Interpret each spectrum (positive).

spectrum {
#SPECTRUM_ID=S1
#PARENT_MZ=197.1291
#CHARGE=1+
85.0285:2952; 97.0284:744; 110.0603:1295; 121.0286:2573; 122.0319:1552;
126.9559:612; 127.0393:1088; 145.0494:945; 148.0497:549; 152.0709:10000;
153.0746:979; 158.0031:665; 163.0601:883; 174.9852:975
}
Ion formula C10H17N2O2+; adduct and structure open. Observed at 46 s.
Possible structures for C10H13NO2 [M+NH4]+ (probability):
  phenacetin, CCOc1ccc(NC(C)=O)cc1 (20%)
  something else (80%)

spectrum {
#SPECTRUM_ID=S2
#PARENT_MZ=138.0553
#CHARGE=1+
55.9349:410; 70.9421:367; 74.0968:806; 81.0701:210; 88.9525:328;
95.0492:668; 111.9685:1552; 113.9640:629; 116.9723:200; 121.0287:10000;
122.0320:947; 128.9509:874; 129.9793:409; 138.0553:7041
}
Ion formula C7H8NO2+; adduct and structure open. Observed at 52 s.

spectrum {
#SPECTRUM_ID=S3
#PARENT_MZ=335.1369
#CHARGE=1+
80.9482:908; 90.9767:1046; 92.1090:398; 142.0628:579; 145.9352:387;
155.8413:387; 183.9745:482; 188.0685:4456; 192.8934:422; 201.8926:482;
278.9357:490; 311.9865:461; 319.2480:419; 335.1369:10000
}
Phe-Phe, NC(Cc1ccccc1)C(=O)NC(Cc1ccccc1)C(=O)O or a close isomer (C18H20N2O3, [M+Na]+). Observed at 166 s.
Possible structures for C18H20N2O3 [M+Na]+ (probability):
  Phe-Phe, NC(Cc1ccccc1)C(=O)NC(Cc1ccccc1)C(=O)O (92%)
  something else (8%)

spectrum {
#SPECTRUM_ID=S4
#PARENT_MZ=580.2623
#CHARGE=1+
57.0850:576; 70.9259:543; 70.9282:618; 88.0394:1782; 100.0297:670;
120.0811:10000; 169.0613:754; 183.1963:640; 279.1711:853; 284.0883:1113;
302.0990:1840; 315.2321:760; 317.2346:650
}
Likely formula C26H37N5O10 ([M+H]+, ion C26H38N5O10+). Observed at 170 s.
Possible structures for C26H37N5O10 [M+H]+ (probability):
  CC(C)CC(NC(=O)C(Cc1ccccc1)NC(=O)C(CC(=O)O)NC(=O)CNC(=O)C(N)CCC(=O)O)C(=O)O (in silico) (6%)
  CCC(C)C(NC(=O)C(Cc1ccccc1)NC(=O)C(CC(=O)O)NC(=O)CNC(=O)C(N)CCC(=O)O)C(=O)O (in silico) (4%)
  something else (90%)

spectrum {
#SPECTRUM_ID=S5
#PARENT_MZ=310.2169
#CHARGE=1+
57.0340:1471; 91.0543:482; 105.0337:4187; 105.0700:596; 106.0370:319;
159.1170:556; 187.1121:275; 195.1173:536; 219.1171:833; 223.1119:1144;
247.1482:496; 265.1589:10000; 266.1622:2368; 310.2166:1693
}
Ion formula C21H28NO+; adduct and structure open. Observed at 232 s.

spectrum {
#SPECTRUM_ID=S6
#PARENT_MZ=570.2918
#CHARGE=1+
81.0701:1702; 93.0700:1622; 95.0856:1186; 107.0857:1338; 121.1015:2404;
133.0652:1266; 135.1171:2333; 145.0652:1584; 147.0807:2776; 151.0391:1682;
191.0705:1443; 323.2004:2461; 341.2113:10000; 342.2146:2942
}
Likely formula C28H40O11 ([M+NH4]+, ion C28H44NO11+). Observed at 235 s.

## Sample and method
Species: Homo sapiens
Acquired on: Q Exactive
Material: serum
Dataset: U19 T1000 Serum Untargeted Metabolomics
